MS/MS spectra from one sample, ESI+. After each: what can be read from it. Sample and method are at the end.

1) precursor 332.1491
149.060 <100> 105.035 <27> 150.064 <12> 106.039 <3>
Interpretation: Diethylene glycol dibenzoate, O=C(OCCOCCOC(=O)c1ccccc1)c1ccccc1; C18H18O5, [M+NH4]+. No standard was run. Class: Benzene and substituted derivatives. RT 7 s.
Assigned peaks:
  105.035 C7H5O+ benzoyl
  149.060 C9H9O2+ (piece *CCOC(=O)c1ccccc1)
Possible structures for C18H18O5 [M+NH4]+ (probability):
  Diethylene glycol dibenzoate, O=C(OCCOCCOC(=O)c1ccccc1)c1ccccc1 0.97
  not listed 0.03

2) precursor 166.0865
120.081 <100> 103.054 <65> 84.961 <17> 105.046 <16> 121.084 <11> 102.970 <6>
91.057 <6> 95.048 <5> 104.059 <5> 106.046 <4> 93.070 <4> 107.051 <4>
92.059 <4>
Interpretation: Phenylalanine, NC(Cc1ccccc1)C(=O)O; C9H11NO2, [M+H]+. No standard was run. Class: Carboxylic acids and derivatives. RT 32 s.
Assigned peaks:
  93.070 C7H9+ (piece *Cc1ccccc1)
  95.048 C6H7O+ (loss of C3H5NO)
  103.054 C8H7+ (loss of CH5NO2)
  120.081 C8H10N+ phenylalanine immonium
Possible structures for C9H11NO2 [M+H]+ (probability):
  Phenylalanine, NC(Cc1ccccc1)C(=O)O 0.92
  not listed 0.08

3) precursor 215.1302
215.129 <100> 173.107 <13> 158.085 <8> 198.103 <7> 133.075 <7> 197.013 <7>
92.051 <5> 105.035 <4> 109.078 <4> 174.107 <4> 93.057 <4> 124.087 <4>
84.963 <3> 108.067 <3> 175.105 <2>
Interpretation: The ion is C12H15N4+. RT 37 s.
Assigned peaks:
  92.051 C6H6N+
  109.078 C6H9N2+
  124.087 C6H10N3+ (loss of C6H5N)
  133.075 C8H9N2+ (loss of C4H6N2)
  173.107 C11H13N2+ (loss of CH2N2)
  198.103 C12H12N3+ (loss of NH3)
  215.129 C12H15N4+ (precursor)

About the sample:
Instrument: maXis
Run details: method: C18 RP-UPLC maXis Impact positive mode; run type: blank
Keywords: SEED, untargeted metabolomics, skin, fecal, oral
